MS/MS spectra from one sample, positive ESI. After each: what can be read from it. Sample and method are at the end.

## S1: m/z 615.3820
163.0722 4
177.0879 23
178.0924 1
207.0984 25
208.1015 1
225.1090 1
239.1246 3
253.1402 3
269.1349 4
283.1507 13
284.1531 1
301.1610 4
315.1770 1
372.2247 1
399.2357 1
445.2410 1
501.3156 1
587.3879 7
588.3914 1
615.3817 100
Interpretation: C30H52N6NaO6+; most likely C30H52N6O6 as [M+Na]+. No structure assigned. Another ion of the same compound would help confirm this. Estimated probability 0.92. tR 299 s.
Assigned peaks: 587.3879 = C29H52N6NaO5+ (CO lost); 615.3817 = C30H52N6NaO6+ precursor

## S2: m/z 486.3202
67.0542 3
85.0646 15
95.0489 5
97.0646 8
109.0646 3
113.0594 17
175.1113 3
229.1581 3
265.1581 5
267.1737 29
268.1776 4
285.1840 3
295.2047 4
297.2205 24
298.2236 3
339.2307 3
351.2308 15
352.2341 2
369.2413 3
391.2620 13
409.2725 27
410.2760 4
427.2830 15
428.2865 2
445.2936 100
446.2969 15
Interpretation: The ion is C29H44NO5+. Another ion of the same compound would help confirm this. Estimated probability 0.91. tR 312 s.
Assigned peaks: 85.0646 = C5H9O+; 95.0489 = C6H7O+; 97.0646 = C6H9O+; 113.0594 = C6H9O2+; 265.1581 = C19H21O+; 267.1737 = C19H23O+; 295.2047 = C21H27O+ (C8H17NO4 lost); 297.2205 = C21H29O+ (C8H15NO4 lost); 351.2308 = C24H31O2+ (C5H13NO3 lost); 391.2620 = C27H35O2+ (C2H9NO3 lost); 409.2725 = C27H37O3+ (C2H7NO2 lost); 427.2830 = C27H39O4+ (C2H5NO lost); 445.2936 = C27H41O5+ (C2H3N lost)

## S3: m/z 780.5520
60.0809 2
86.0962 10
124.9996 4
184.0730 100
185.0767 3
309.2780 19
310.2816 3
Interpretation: Fragments are those of a phosphatidylcholine. Mass fits PC 36:5, C44H78NO8P, as [M+H]+. Only the total of carbons and double bonds is known. tR 499 s.
Assigned peaks: 86.0962 = C5H12N+; 124.9996 = C2H6O4P+; 184.0730 = C5H15NO4P+; 309.2780 = C20H37O2+

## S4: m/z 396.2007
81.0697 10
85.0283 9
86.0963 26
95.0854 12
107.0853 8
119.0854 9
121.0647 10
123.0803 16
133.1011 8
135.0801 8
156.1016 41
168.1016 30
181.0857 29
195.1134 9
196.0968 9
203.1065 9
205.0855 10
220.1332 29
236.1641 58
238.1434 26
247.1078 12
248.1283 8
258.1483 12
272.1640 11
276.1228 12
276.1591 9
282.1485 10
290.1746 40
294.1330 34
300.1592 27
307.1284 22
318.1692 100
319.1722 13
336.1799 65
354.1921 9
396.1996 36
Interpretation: The ion is C20H30NO7+. Estimated probability 0.97. tR 255 s.
Assigned peaks: 81.0697 = C6H9+; 85.0283 = C4H5O2+; 86.0963 = C5H12N+; 95.0854 = C7H11+; 107.0853 = C8H11+; 119.0854 = C9H11+; 121.0647 = C8H9O+; 123.0803 = C8H11O+; 133.1011 = C10H13+; 135.0801 = C9H11O+; 156.1016 = C8H14NO2+; 168.1016 = C9H14NO2+; 181.0857 = C10H13O3+; 196.0968 = C10H14NO3+; 203.1065 = C13H15O2+ (C7H15NO5 lost); 205.0855 = C12H13O3+ (C8H17NO4 lost); 220.1332 = C13H18NO2+ (C7H12O5 lost); 236.1641 = C14H22NO2+ (C6H8O5 lost); 238.1434 = C13H20NO3+ (C7H10O4 lost); 248.1283 = C14H18NO3+ (C6H12O4 lost); 258.1483 = C16H20NO2+ (C4H10O5 lost); 272.1640 = C17H22NO2+ (C3H8O5 lost); 276.1228 = C15H18NO4+ (C5H12O3 lost); 276.1591 = C16H22NO3+ (C4H8O4 lost); 282.1485 = C18H20NO2+ (C2H10O5 lost); 290.1746 = C17H24NO3+ (C3H6O4 lost); 294.1330 = C15H20NO5+ (C5H10O2 lost); 300.1592 = C18H22NO3+ (C2H8O4 lost); 318.1692 = C18H24NO4+ (C2H6O3 lost); 336.1799 = C18H26NO5+ (C2H4O2 lost); 396.1996 = C20H30NO7+ precursor

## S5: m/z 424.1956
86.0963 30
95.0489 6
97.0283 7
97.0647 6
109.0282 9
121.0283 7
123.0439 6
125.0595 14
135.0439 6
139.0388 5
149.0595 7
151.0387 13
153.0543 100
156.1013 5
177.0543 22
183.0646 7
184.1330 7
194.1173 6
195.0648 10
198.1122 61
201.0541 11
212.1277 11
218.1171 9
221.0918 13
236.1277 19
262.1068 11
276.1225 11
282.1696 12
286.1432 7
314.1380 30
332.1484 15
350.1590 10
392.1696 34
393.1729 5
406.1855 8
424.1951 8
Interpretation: The ion is C21H30NO8+. Estimated probability 0.99. tR 247 s.
Assigned peaks: 86.0963 = C5H12N+; 95.0489 = C6H7O+; 97.0283 = C5H5O2+; 97.0647 = C6H9O+; 109.0282 = C6H5O2+; 121.0283 = C7H5O2+; 123.0439 = C7H7O2+; 125.0595 = C7H9O2+; 135.0439 = C8H7O2+; 139.0388 = C7H7O3+; 149.0595 = C9H9O2+; 151.0387 = C8H7O3+; 153.0543 = C8H9O3+; 156.1013 = C8H14NO2+; 177.0543 = C10H9O3+; 183.0646 = C9H11O4+; 184.1330 = C10H18NO2+; 194.1173 = C11H16NO2+; 195.0648 = C10H11O4+; 198.1122 = C10H16NO3+; 201.0541 = C12H9O3+; 212.1277 = C11H18NO3+; 218.1171 = C13H16NO2+; 236.1277 = C13H18NO3+ (C8H12O5 lost); 262.1068 = C14H16NO4+ (C7H14O4 lost); 276.1225 = C15H18NO4+ (C6H12O4 lost); 282.1696 = C15H24NO4+ (C6H6O4 lost); 286.1432 = C17H20NO3+ (C4H10O5 lost); 314.1380 = C18H20NO4+ (C3H10O4 lost); 332.1484 = C18H22NO5+ (C3H8O3 lost); 350.1590 = C18H24NO6+ (C3H6O2 lost); 392.1696 = C20H26NO7+ (CH4O lost); 406.1855 = C21H28NO7+ (H2O lost); 424.1951 = C21H30NO8+ precursor

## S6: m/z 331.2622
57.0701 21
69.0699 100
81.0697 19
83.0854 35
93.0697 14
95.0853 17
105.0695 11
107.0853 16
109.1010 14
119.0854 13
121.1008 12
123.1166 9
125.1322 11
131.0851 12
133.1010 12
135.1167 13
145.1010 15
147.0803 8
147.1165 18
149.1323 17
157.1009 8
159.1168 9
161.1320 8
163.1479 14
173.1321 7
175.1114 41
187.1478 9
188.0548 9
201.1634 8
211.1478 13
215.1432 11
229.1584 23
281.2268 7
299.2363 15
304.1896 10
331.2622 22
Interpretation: The ion is C22H35O2+. Estimated probability 1.00. tR 552 s.
Assigned peaks: 57.0701 = C4H9+; 69.0699 = C5H9+; 81.0697 = C6H9+; 83.0854 = C6H11+; 93.0697 = C7H9+; 95.0853 = C7H11+; 105.0695 = C8H9+; 107.0853 = C8H11+; 109.1010 = C8H13+; 119.0854 = C9H11+; 121.1008 = C9H13+; 123.1166 = C9H15+; 125.1322 = C9H17+; 131.0851 = C10H11+; 133.1010 = C10H13+ (C12H22O2 lost); 135.1167 = C10H15+ (C12H20O2 lost); 145.1010 = C11H13+ (C11H22O2 lost); 147.0803 = C10H11O+ (C12H24O lost); 147.1165 = C11H15+ (C11H20O2 lost); 149.1323 = C11H17+ (C11H18O2 lost); 157.1009 = C12H13+ (C10H22O2 lost); 159.1168 = C12H15+ (C10H20O2 lost); 161.1320 = C12H17+ (C10H18O2 lost); 163.1479 = C12H19+ (C10H16O2 lost); 173.1321 = C13H17+ (C9H18O2 lost); 175.1114 = C12H15O+ (C10H20O lost); 187.1478 = C14H19+ (C8H16O2 lost); 201.1634 = C15H21+ (C7H14O2 lost); 215.1432 = C15H19O+ (C7H16O lost); 229.1584 = C16H21O+ (C6H14O lost); 281.2268 = C21H29+ (CH6O2 lost); 299.2363 = C21H31O+ (CH4O lost); 331.2622 = C22H35O2+ precursor

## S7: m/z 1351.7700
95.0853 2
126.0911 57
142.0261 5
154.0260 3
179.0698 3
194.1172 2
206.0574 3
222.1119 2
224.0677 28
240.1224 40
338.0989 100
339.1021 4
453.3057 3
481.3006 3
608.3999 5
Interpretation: Not annotated. tR 352 s.

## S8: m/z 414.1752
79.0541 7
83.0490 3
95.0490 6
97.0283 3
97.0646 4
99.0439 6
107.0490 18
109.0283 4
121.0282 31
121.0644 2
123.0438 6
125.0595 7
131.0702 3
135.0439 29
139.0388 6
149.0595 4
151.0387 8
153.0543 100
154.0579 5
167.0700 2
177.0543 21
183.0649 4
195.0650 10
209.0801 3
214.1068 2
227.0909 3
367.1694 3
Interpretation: C19H28NO9+; most likely C19H24O9 as [M+NH4]+. No structure assigned. Estimated probability 0.99. tR 233 s.
Assigned peaks: 79.0541 = C6H7+; 95.0490 = C6H7O+; 99.0439 = C5H7O2+; 107.0490 = C7H7O+; 121.0282 = C7H5O2+; 123.0438 = C7H7O2+; 125.0595 = C7H9O2+; 135.0439 = C8H7O2+; 139.0388 = C7H7O3+; 151.0387 = C8H7O3+; 153.0543 = C8H9O3+; 177.0543 = C10H9O3+; 183.0649 = C9H11O4+; 195.0650 = C10H11O4+

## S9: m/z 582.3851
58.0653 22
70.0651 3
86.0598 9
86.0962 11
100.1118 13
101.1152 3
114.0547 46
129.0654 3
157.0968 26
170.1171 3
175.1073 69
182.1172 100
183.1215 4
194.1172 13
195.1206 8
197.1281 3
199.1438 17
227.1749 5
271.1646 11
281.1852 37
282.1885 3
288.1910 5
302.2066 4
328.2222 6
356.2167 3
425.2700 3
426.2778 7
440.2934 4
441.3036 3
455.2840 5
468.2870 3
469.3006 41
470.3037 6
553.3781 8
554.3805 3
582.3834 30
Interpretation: C29H52N5O7+; most likely C29H51N5O7 as [M+H]+. No structure assigned. Likely class: Peptidomimetics. Estimated probability 0.99. tR 337 s.
Assigned peaks: 58.0653 = C3H8N+; 86.0598 = C4H8NO+; 86.0962 = C5H12N+; 100.1118 = C6H14N+; 114.0547 = C5H8NO2+; 157.0968 = C7H13N2O2+; 175.1073 = C7H15N2O3+; 182.1172 = C10H16NO2+; 194.1172 = C11H16NO2+; 199.1438 = C10H19N2O2+; 227.1749 = C12H23N2O2+; 271.1646 = C13H23N2O4+; 281.1852 = C15H25N2O3+; 288.1910 = C13H26N3O4+; 328.2222 = C16H30N3O4+; 455.2840 = C22H39N4O6+ (C7H13NO lost); 469.3006 = C23H41N4O6+ (C6H11NO lost); 582.3834 = C29H52N5O7+ precursor

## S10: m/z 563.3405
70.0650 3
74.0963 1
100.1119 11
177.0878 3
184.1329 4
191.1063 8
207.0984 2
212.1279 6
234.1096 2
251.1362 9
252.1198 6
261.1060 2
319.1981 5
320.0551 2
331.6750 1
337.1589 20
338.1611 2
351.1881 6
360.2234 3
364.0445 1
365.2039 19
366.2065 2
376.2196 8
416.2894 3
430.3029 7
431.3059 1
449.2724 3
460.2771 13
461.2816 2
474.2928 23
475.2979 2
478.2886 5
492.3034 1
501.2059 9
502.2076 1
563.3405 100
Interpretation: C27H48N4NaO7+; most likely C27H48N4O7 as [M+Na]+. No structure assigned. Estimated probability 0.92. tR 286 s.
Assigned peaks: 70.0650 = C4H8N+; 74.0963 = C4H12N+; 100.1119 = C6H14N+; 177.0878 = C9H14NaO2+; 184.1329 = C10H18NO2+; 191.1063 = C12H15O2+; 207.0984 = C10H16NaO3+; 212.1279 = C11H18NO3+; 234.1096 = C11H17NNaO3+; 251.1362 = C11H20N2NaO3+; 252.1198 = C11H19NNaO4+; 261.1060 = C8H18N2NaO6+; 337.1589 = C14H24N3NaO5+•; 365.2039 = C17H30N2NaO5+ (C10H18N2O2 lost); 376.2196 = C18H31N3NaO4+ (C9H17NO3 lost); 416.2894 = C24H38N3O3+ (C3H10NNaO4 lost); 430.3029 = C23H41N3NaO3+ (C4H7NO4 lost); 449.2724 = C21H38N4NaO5+ (C6H10O2 lost); 460.2771 = C23H39N3NaO5+ (C4H9NO2 lost); 474.2928 = C24H41N3NaO5+ (C3H7NO2 lost); 492.3034 = C24H43N3NaO6+ (C3H5NO lost); 563.3405 = C27H48N4NaO7+ precursor

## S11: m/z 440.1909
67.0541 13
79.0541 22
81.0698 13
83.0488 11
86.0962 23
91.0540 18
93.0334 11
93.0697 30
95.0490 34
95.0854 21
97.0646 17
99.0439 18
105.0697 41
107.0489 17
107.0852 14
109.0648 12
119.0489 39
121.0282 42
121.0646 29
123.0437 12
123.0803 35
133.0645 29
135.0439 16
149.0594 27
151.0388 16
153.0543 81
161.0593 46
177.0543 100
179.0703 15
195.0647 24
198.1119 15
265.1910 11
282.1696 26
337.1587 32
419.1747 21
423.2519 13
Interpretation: The ion is C21H30NO9+. Estimated probability 0.99. tR 244 s.
Assigned peaks: 67.0541 = C5H7+; 79.0541 = C6H7+; 81.0698 = C6H9+; 83.0488 = C5H7O+; 91.0540 = C7H7+; 93.0334 = C6H5O+; 93.0697 = C7H9+; 95.0490 = C6H7O+; 95.0854 = C7H11+; 97.0646 = C6H9O+; 99.0439 = C5H7O2+; 105.0697 = C8H9+; 107.0489 = C7H7O+; 107.0852 = C8H11+; 109.0648 = C7H9O+; 119.0489 = C8H7O+; 121.0282 = C7H5O2+; 121.0646 = C8H9O+; 123.0437 = C7H7O2+; 123.0803 = C8H11O+; 133.0645 = C9H9O+; 135.0439 = C8H7O2+; 149.0594 = C9H9O2+; 151.0388 = C8H7O3+; 153.0543 = C8H9O3+; 161.0593 = C10H9O2+; 177.0543 = C10H9O3+; 179.0703 = C10H11O3+; 195.0647 = C10H11O4+; 198.1119 = C10H16NO3+; 282.1696 = C15H24NO4+ (C6H6O5 lost)

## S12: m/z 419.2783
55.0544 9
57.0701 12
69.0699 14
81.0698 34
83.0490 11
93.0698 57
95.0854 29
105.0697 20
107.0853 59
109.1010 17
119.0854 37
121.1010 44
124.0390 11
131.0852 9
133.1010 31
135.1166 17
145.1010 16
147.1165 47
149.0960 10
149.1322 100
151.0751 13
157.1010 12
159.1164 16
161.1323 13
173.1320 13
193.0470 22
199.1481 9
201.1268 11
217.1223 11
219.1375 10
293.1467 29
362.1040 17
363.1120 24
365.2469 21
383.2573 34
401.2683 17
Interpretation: Level 3: related to the [M+H]+ ion of terpestacin, CC1=CCC2(C)C(=O)C(=O)C(=C(C)CO)C2CCC(C)C(O)CCC(C)=CCC1, with +O (+15.9949 Da). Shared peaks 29, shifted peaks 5. Likely C25H38O5, observed as [M+H]+. The scaffold is a hypothesis. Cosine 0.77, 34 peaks. tR 243 s.
Assigned peaks: 81.0698 = C6H9+; 93.0698 = C7H9+; 95.0854 = C7H11+; 105.0697 = C8H9+; 107.0853 = C8H11+; 109.1010 = C8H13+; 119.0854 = C9H11+; 121.1010 = C9H13+; 131.0852 = C10H11+; 133.1010 = C10H13+; 135.1166 = C10H15+; 145.1010 = C11H13+; 147.1165 = C11H15+; 149.0960 = C10H13O+; 149.1322 = C11H17+; 151.0751 = C9H11O2+; 157.1010 = C12H13+; 159.1164 = C12H15+; 161.1323 = C12H17+; 173.1320 = C13H17+; 199.1481 = C15H19+; 201.1268 = C14H17O+; 217.1223 = C14H17O2+; 219.1375 = C14H19O2+; 383.2573 = C25H35O3+ (2 H2O lost); 401.2683 = C25H37O4+ (H2O lost)

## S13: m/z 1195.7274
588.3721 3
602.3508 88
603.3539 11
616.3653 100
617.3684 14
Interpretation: Unknown. tR 334 s.

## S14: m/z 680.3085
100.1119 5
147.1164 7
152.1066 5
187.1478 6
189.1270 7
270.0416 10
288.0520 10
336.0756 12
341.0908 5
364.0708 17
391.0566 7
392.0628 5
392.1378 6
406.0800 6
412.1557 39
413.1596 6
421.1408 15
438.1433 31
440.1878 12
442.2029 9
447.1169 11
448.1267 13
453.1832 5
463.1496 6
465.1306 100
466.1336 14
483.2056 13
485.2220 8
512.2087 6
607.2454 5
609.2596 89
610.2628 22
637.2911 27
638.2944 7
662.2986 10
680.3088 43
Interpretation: Not annotated. tR 504 s.

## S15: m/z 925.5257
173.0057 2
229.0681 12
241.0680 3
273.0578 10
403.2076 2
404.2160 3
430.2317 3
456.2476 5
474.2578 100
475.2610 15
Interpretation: Unassigned. tR 470 s.

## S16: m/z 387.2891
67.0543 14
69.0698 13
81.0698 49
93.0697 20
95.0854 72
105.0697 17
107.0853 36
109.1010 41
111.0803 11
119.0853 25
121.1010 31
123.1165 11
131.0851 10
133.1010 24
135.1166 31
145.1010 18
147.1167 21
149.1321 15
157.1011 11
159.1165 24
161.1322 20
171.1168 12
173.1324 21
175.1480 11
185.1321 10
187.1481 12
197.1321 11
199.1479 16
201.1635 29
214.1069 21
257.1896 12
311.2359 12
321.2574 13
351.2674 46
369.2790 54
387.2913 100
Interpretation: [M+H]+ of C25H38O3. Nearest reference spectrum 9-acetyl-17-hydroxy-10,14-dimethyl-20-oxahexacyclo[11.9.0.0<2,10>.0<4,9>.0<14, 19>.0<19,21>]docosane, CC(=O)C12CCCCC1CC1C3CC4OC45CC(O)CCC5(C)C3CCC12C; the fit is partial, so an isomer is as likely. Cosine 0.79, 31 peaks. tR 372 s.
Assigned peaks: 67.0543 = C5H7+; 81.0698 = C6H9+; 93.0697 = C7H9+; 95.0854 = C7H11+; 105.0697 = C8H9+; 107.0853 = C8H11+; 109.1010 = C8H13+; 119.0853 = C9H11+; 121.1010 = C9H13+; 131.0851 = C10H11+; 133.1010 = C10H13+; 135.1166 = C10H15+; 145.1010 = C11H13+; 147.1167 = C11H15+; 149.1321 = C11H17+; 157.1011 = C12H13+; 159.1165 = C12H15+; 161.1322 = C12H17+; 171.1168 = C13H15+; 173.1324 = C13H17+; 175.1480 = C13H19+; 185.1321 = C14H17+; 187.1481 = C14H19+; 197.1321 = C15H17+ (C10H22O3 lost); 199.1479 = C15H19+ (C10H20O3 lost); 201.1635 = C15H21+ (C10H18O3 lost); 351.2674 = C25H35O+ (2 H2O lost); 369.2790 = C25H37O2+ (H2O lost); 387.2913 = C25H39O3+ precursor

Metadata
Organism: Alternaria
Acquired on: Q Exactive
Study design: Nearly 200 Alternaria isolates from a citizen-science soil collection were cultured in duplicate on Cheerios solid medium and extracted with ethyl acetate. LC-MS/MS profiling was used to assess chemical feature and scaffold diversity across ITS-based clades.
Extract: ethyl acetate
Time: 3 weeks
Method: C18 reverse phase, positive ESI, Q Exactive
Material: fungal culture extract
Dataset: Chemical and Genetic Fungal Diversity
MassIVE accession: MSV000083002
